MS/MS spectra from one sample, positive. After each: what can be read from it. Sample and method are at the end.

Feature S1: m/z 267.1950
strong (>30%): 225.184 [C14H25O2+]
medium (5-30%): 267.194 [C16H27O3+ (precursor)] 249.185 [C16H25O2+] 237.203 221.190 [C15H25O+] 207.173 [C14H23O+] 189.163 [C14H21+] 155.107 [C9H15O2+] 147.117 [C11H15+] 137.096 [C9H13O+] 133.101 [C10H13+] 125.060 [C7H9O2+] 123.117 [C9H15+] 121.101 [C9H13+] 119.086 [C9H11+] 113.023 [C5H5O3+] 109.101 [C8H13+] 107.086 [C8H11+] 99.045 [C5H7O2+] 97.101 [C7H13+] 95.086 [C7H11+] 93.070 [C7H9+] 85.065 [C5H9O+] 85.029 [C4H5O2+] 83.086 [C6H11+] 81.070 [C6H9+] 69.071 [C5H9+] 67.055 [C5H7+]
Which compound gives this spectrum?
Best ion formula, uncertain: C16H27O3+. Observed at 4497 s.

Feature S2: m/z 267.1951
strong (>30%): 225.184 [C14H25O2+] 99.044 [C5H7O2+]
medium (5-30%): 249.184 [C16H25O2+] 237.203 207.174 [C14H23O+] 189.164 [C14H21+] 155.107 [C9H15O2+] 151.111 [C10H15O+] 147.117 [C11H15+] 141.091 [C8H13O2+] 137.096 [C9H13O+] 133.101 [C10H13+] 127.075 [C7H11O2+] 121.101 [C9H13+] 119.085 [C9H11+] 113.096 [C7H13O+] 109.102 [C8H13+] 107.085 [C8H11+] 97.101 [C7H13+] 95.086 [C7H11+] 85.065 [C5H9O+] 85.029 [C4H5O2+] 83.086 [C6H11+] 81.070 [C6H9+] 69.071 [C5H9+] 67.055 [C5H7+] 57.071 [C4H9+] 55.055 [C4H7+]
Which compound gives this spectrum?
Best ion formula, uncertain: C16H27O3+. Observed at 4502 s.

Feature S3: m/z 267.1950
strong (>30%): 225.184 [C14H25O2+] 85.029 [C4H5O2+]
medium (5-30%): 267.194 [C16H27O3+ (precursor)] 249.186 [C16H25O2+] 237.204 207.175 [C14H23O+] 189.164 [C14H21+] 167.106 [C10H15O2+] 155.107 [C9H15O2+] 147.117 [C11H15+] 141.091 [C8H13O2+] 137.096 [C9H13O+] 133.102 [C10H13+] 123.117 [C9H15+] 121.101 [C9H13+] 119.086 [C9H11+] 109.102 [C8H13+] 107.086 [C8H11+] 105.070 [C8H9+] 99.044 [C5H7O2+] 97.101 [C7H13+] 95.086 [C7H11+] 93.070 [C7H9+] 85.065 [C5H9O+] 81.071 [C6H9+] 79.055 [C6H7+] 69.071 [C5H9+] 67.055 [C5H7+]
Best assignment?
Best ion formula, uncertain: C16H27O3+. Observed at 4499 s.

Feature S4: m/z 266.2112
strong (>30%): 266.211 [C16H28NO2+ (precursor)] 236.200 [C15H26NO+]
medium (5-30%): 238.215 [C15H28NO+] 225.184 [C14H25O2+] 224.200 [C14H26NO+] 196.206 [C13H26N+]
weak (<5%): 248.200 [C16H26NO+] 206.190 [C14H24N+] 123.117 114.055 [C5H8NO2+] 109.101 [C8H13+] 107.086 97.102 95.086 [C7H11+] 91.877 83.086 81.071 [C6H9+] 69.071
Annotation?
Composition C16H28NO2+; not identified further. Observed at 4496 s.

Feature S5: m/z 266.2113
strong (>30%): 266.210 [C16H28NO2+ (precursor)] 236.200 [C15H26NO+]
medium (5-30%): 248.200 [C16H26NO+] 238.217 [C15H28NO+] 225.184 [C14H25O2+] 196.205 [C13H26N+]
weak (<5%): 224.200 [C14H26NO+] 121.101 114.055 [C5H8NO2+] 110.060 109.102 107.086 95.086 [C7H11+] 91.884 85.065 83.086 81.070 [C6H9+] 67.055 57.071
Annotation?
Composition C16H28NO2+; not identified further. Observed at 4495 s.

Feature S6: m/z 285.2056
strong (>30%): 267.194 [C16H27O3+] 225.184 [C14H25O2+]
medium (5-30%): 249.185 [C16H25O2+] 221.189 [C15H25O+] 139.075 [C8H11O2+] 121.101 [C9H13+] 119.086 [C9H11+] 109.101 [C8H13+] 99.044 [C5H7O2+] 95.086 [C7H11+] 85.029 [C4H5O2+] 83.086 [C6H11+] 81.071 [C6H9+] 69.071 [C5H9+]
weak (<5%): 256.176 203.179 155.107 151.112 [C10H15O+] 137.096 133.101 [C10H13+] 123.116 113.023 [C5H5O3+] 107.085 97.102 [C7H13+] 91.884 79.055 67.055 [C5H7+]
Best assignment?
C16H29O4+; most likely C16H28O4 as [M+H]+. No structure assigned. Observed at 4500 s.
Possible structures for C16H28O4 [M+H]+ (probability): CCCCCCCCCCCC(=O)CC(=O)CC(=O)O (in silico), p=0.13; 13,15-dioxohexadecanoic acid, CC(=O)CC(=O)CCCCCCCCCCCC(=O)O, p=0.04; none of these, p=0.83

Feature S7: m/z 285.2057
strong (>30%): 267.195 [C16H27O3+] 225.184 [C14H25O2+]
medium (5-30%): 249.185 [C16H25O2+] 231.173 [C16H23O+] 221.190 [C15H25O+] 207.173 [C14H23O+] 187.149 [C14H19+] 147.117 [C11H15+] 133.101 [C10H13+] 121.101 [C9H13+] 109.101 [C8H13+] 107.085 [C8H11+] 99.045 [C5H7O2+] 97.102 [C7H13+] 95.086 [C7H11+] 85.029 [C4H5O2+] 83.086 [C6H11+] 81.071 [C6H9+]
weak (<5%): 83.881 55.050
Which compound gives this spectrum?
C16H29O4+; most likely C16H28O4 as [M+H]+. No structure assigned. Observed at 4501 s.
Possible structures for C16H28O4 [M+H]+ (probability): CCCCCCCCCCCC(=O)CC(=O)CC(=O)O (in silico), p=0.13; 13,15-dioxohexadecanoic acid, CC(=O)CC(=O)CCCCCCCCCCCC(=O)O, p=0.04; none of these, p=0.83

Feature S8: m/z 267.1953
strong (>30%): 225.184 [C14H25O2+]
medium (5-30%): 267.194 [C16H27O3+ (precursor)] 249.184 [C16H25O2+] 231.174 [C16H23O+] 221.189 [C15H25O+] 207.173 [C14H23O+] 189.163 [C14H21+] 155.106 [C9H15O2+] 147.116 [C11H15+] 137.096 [C9H13O+] 133.101 [C10H13+] 123.117 [C9H15+] 121.101 [C9H13+] 119.085 [C9H11+] 113.023 [C5H5O3+] 109.101 [C8H13+] 107.086 [C8H11+] 105.070 [C8H9+] 99.044 [C5H7O2+] 97.101 [C7H13+] 95.086 [C7H11+] 93.070 [C7H9+] 85.065 [C5H9O+] 85.029 [C4H5O2+] 83.086 [C6H11+] 81.071 [C6H9+] 69.071 [C5H9+] 67.055 [C5H7+]
Best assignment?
Best ion formula, uncertain: C16H27O3+. Observed at 4492 s.

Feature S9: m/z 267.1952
strong (>30%): 225.184 [C14H25O2+]
medium (5-30%): 267.194 [C16H27O3+ (precursor)] 249.185 [C16H25O2+] 231.173 [C16H23O+] 221.190 [C15H25O+] 207.174 [C14H23O+] 203.179 [C15H23+] 189.163 [C14H21+] 167.106 [C10H15O2+] 155.107 [C9H15O2+] 147.116 [C11H15+] 137.096 [C9H13O+] 133.101 [C10H13+] 123.117 [C9H15+] 121.101 [C9H13+] 119.086 [C9H11+] 109.101 [C8H13+] 107.086 [C8H11+] 99.044 [C5H7O2+] 97.102 [C7H13+] 95.086 [C7H11+] 93.070 [C7H9+] 85.065 [C5H9O+] 85.029 [C4H5O2+] 83.086 [C6H11+] 81.070 [C6H9+] 69.070 [C5H9+] 67.055 [C5H7+]
Identity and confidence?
Best ion formula, uncertain: C16H27O3+. Observed at 4489 s.

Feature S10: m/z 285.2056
strong (>30%): 225.184 [C14H25O2+]
medium (5-30%): 267.195 [C16H27O3+] 249.184 [C16H25O2+] 221.189 [C15H25O+] 207.174 [C14H23O+] 189.163 [C14H21+] 133.101 [C10H13+] 113.024 [C5H5O3+] 109.101 [C8H13+] 99.044 [C5H7O2+] 95.086 [C7H11+] 85.029 [C4H5O2+] 81.070 [C6H9+]
weak (<5%): 163.148 151.110 147.117 [C11H15+] 141.055 137.096 125.060 [C7H9O2+] 123.117 119.086 [C9H11+] 107.086 [C8H11+] 97.101 93.070 87.044 83.086 [C6H11+] 73.103 69.071
Which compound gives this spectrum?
C16H29O4+; most likely C16H28O4 as [M+H]+. No structure assigned. Observed at 4498 s.
Possible structures for C16H28O4 [M+H]+ (probability): CCCCCCCCCCCC(=O)CC(=O)CC(=O)O (in silico), p=0.13; 13,15-dioxohexadecanoic acid, CC(=O)CC(=O)CCCCCCCCCCCC(=O)O, p=0.04; none of these, p=0.83

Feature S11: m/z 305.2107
strong (>30%): 263.200 [C17H27O2+]
medium (5-30%): 305.211 [C19H29O3+ (precursor)] 235.168 [C15H23O2+] 232.181 219.174 [C15H23O+] 57.071 [C4H9+]
Identity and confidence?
Composition C19H29O3+; not identified further. Observed at 4501 s.
Possible structures for C19H30O4 [M+H-H2O]+ (probability): CCOC(=O)CC(O)c1cc(C(C)(C)C)c(O)c(C(C)(C)C)c1 (in silico), p=0.13; none of these, p=0.87

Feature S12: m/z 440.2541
strong (>30%): 337.226 [C22H29N2O+] 318.206 [C19H28NO3+]
medium (5-30%): 440.254 [C25H34N3O4+ (precursor)] 422.244 [C25H32N3O3+] 408.226 [C24H30N3O3+] 380.232 [C23H30N3O2+] 290.210 [C18H28NO2+] 286.179 [C18H24NO2+] 208.071 [C9H10N3O3+] 180.076 [C8H10N3O2+] 148.050 [C7H6N3O+]
weak (<5%): 362.222 [C23H28N3O+] 258.184 123.055 68.050
Identity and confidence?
C25H34N3O4+; most likely C25H33N3O4 as [M+H]+. No structure assigned. Observed at 4491 s.

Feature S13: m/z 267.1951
strong (>30%): 225.184 [C14H25O2+]
medium (5-30%): 267.191 249.184 [C16H25O2+] 237.205 221.190 [C15H25O+] 207.174 [C14H23O+] 189.164 [C14H21+] 155.106 [C9H15O2+] 147.117 [C11H15+] 137.096 [C9H13O+] 133.101 [C10H13+] 125.096 [C8H13O+] 121.101 [C9H13+] 119.086 [C9H11+] 113.023 [C5H5O3+] 109.101 [C8H13+] 107.086 [C8H11+] 99.044 [C5H7O2+] 95.086 [C7H11+] 93.071 [C7H9+] 85.065 [C5H9O+] 85.029 [C4H5O2+] 83.086 [C6H11+] 81.070 [C6H9+] 69.071 [C5H9+] 67.055 [C5H7+] 57.071 [C4H9+] 55.055 [C4H7+]
What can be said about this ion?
Best ion formula, uncertain: C16H27O3+. Observed at 4494 s.

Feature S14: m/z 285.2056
strong (>30%): 267.195 [C16H27O3+] 225.184 [C14H25O2+]
medium (5-30%): 249.184 [C16H25O2+] 221.189 [C15H25O+] 155.106 [C9H15O2+] 133.101 [C10H13+] 113.023 [C5H5O3+] 109.101 [C8H13+] 99.044 [C5H7O2+] 95.086 [C7H11+] 85.029 [C4H5O2+] 81.070 [C6H9+]
weak (<5%): 203.179 189.164 163.148 147.116 137.096 125.059 [C7H9O2+] 123.117 121.101 [C9H13+] 107.086 83.086 [C6H11+] 69.071 [C5H9+] 67.055
Which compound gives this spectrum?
C16H29O4+; most likely C16H28O4 as [M+H]+. No structure assigned. Observed at 4496 s.
Possible structures for C16H28O4 [M+H]+ (probability): CCCCCCCCCCCC(=O)CC(=O)CC(=O)O (in silico), p=0.13; 13,15-dioxohexadecanoic acid, CC(=O)CC(=O)CCCCCCCCCCCC(=O)O, p=0.04; none of these, p=0.83

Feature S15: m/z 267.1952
strong (>30%): 225.184 [C14H25O2+]
medium (5-30%): 267.194 [C16H27O3+ (precursor)] 249.184 [C16H25O2+] 207.174 [C14H23O+] 203.179 [C15H23+] 189.163 [C14H21+] 147.116 [C11H15+] 137.095 [C9H13O+] 133.101 [C10H13+] 125.060 [C7H9O2+] 121.101 [C9H13+] 119.085 [C9H11+] 113.023 [C5H5O3+] 109.101 [C8H13+] 107.086 [C8H11+] 99.044 [C5H7O2+] 97.102 [C7H13+] 95.086 [C7H11+] 93.070 [C7H9+] 91.055 [C7H7+] 85.065 [C5H9O+] 85.029 [C4H5O2+] 83.086 [C6H11+] 81.071 [C6H9+] 79.055 [C6H7+] 69.071 [C5H9+] 67.055 [C5H7+] 57.071 [C4H9+]
Best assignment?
Best ion formula, uncertain: C16H27O3+. Observed at 4493 s.

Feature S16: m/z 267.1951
strong (>30%): 225.184 [C14H25O2+] 95.086 [C7H11+]
medium (5-30%): 249.185 [C16H25O2+] 239.200 [C15H27O2+] 237.205 225.205 221.190 [C15H25O+] 207.173 [C14H23O+] 163.148 [C12H19+] 147.117 [C11H15+] 141.091 [C8H13O2+] 137.096 [C9H13O+] 133.102 [C10H13+] 127.076 [C7H11O2+] 123.117 [C9H15+] 121.101 [C9H13+] 119.086 [C9H11+] 109.102 [C8H13+] 107.086 [C8H11+] 99.044 [C5H7O2+] 93.070 [C7H9+] 85.065 [C5H9O+] 85.029 [C4H5O2+] 83.086 [C6H11+] 81.071 [C6H9+] 67.055 [C5H7+] 57.071 [C4H9+] 55.055 [C4H7+]
What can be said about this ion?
Best ion formula, uncertain: C16H27O3+. Co-elutes with S10, which gives this ion as a fragment: possibly formed in the source. Observed at 4501 s.

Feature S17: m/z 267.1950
strong (>30%): 225.184 [C14H25O2+] 99.044 [C5H7O2+]
medium (5-30%): 267.193 [C16H27O3+ (precursor)] 249.185 [C16H25O2+] 237.204 221.189 [C15H25O+] 207.174 [C14H23O+] 189.163 [C14H21+] 167.106 [C10H15O2+] 147.117 [C11H15+] 137.096 [C9H13O+] 133.101 [C10H13+] 123.117 [C9H15+] 121.101 [C9H13+] 119.086 [C9H11+] 113.023 [C5H5O3+] 109.101 [C8H13+] 107.086 [C8H11+] 95.086 [C7H11+] 91.055 [C7H7+] 85.065 [C5H9O+] 85.029 [C4H5O2+] 83.086 [C6H11+] 81.070 [C6H9+] 79.055 [C6H7+] 69.071 [C5H9+] 67.055 [C5H7+] 57.071 [C4H9+]
Identity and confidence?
Best ion formula, uncertain: C16H27O3+. Observed at 4498 s.

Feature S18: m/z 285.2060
strong (>30%): 225.184 [C14H25O2+]
medium (5-30%): 267.194 [C16H27O3+] 249.184 [C16H25O2+] 221.189 [C15H25O+] 207.174 [C14H23O+] 189.163 [C14H21+] 155.106 [C9H15O2+] 147.116 [C11H15+] 121.101 [C9H13+] 109.101 [C8H13+] 99.044 [C5H7O2+] 95.086 [C7H11+] 85.029 [C4H5O2+] 81.070 [C6H9+] 69.071 [C5H9+]
weak (<5%): 163.148 133.101 [C10H13+] 125.060 [C7H9O2+] 123.116 [C9H15+] 113.023 97.101 [C7H13+] 85.065 83.086
What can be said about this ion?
C16H29O4+; most likely C16H28O4 as [M+H]+. No structure assigned. Observed at 4489 s.
Possible structures for C16H28O4 [M+H]+ (probability): CCCCCCCCCCCC(=O)CC(=O)CC(=O)O (in silico), p=0.13; 13,15-dioxohexadecanoic acid, CC(=O)CC(=O)CCCCCCCCCCCC(=O)O, p=0.04; none of these, p=0.83

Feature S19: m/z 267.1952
strong (>30%): 225.184 [C14H25O2+]
medium (5-30%): 267.194 [C16H27O3+ (precursor)] 249.185 [C16H25O2+] 221.191 [C15H25O+] 207.174 [C14H23O+] 189.164 [C14H21+] 147.117 [C11H15+] 137.096 [C9H13O+] 133.101 [C10H13+] 123.117 [C9H15+] 121.101 [C9H13+] 119.086 [C9H11+] 113.024 [C5H5O3+] 109.101 [C8H13+] 107.085 [C8H11+] 105.070 [C8H9+] 99.044 [C5H7O2+] 97.102 [C7H13+] 95.086 [C7H11+] 93.071 [C7H9+] 85.065 [C5H9O+] 85.029 [C4H5O2+] 83.086 [C6H11+] 81.071 [C6H9+] 69.071 [C5H9+] 67.055 [C5H7+] 57.071 [C4H9+] 55.055 [C4H7+]
Which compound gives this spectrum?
Best ion formula, uncertain: C16H27O3+. Observed at 4490 s.

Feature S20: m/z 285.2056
strong (>30%): 225.184 [C14H25O2+]
medium (5-30%): 267.195 [C16H27O3+] 249.184 [C16H25O2+] 221.189 [C15H25O+] 109.101 [C8H13+] 99.044 [C5H7O2+] 95.086 [C7H11+] 85.029 [C4H5O2+] 81.070 [C6H9+]
weak (<5%): 207.174 189.163 163.148 155.106 [C9H15O2+] 151.111 147.116 [C11H15+] 135.117 133.101 125.060 123.117 121.101 113.024 [C5H5O3+] 107.086 93.070 87.044 83.086 [C6H11+] 69.070 [C5H9+] 67.055
What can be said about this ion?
C16H29O4+; most likely C16H28O4 as [M+H]+. No structure assigned. Observed at 4497 s.
Possible structures for C16H28O4 [M+H]+ (probability): CCCCCCCCCCCC(=O)CC(=O)CC(=O)O (in silico), p=0.13; 13,15-dioxohexadecanoic acid, CC(=O)CC(=O)CCCCCCCCCCCC(=O)O, p=0.04; none of these, p=0.83

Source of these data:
Sample origin: Streptomyces coelicolor
Instrument: Diones UltiMate 3000
Study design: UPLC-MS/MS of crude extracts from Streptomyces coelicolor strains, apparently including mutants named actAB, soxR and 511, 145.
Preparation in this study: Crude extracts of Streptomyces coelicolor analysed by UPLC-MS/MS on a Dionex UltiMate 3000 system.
Study: Streptomyces data August 2019
Tags: Streptomyces
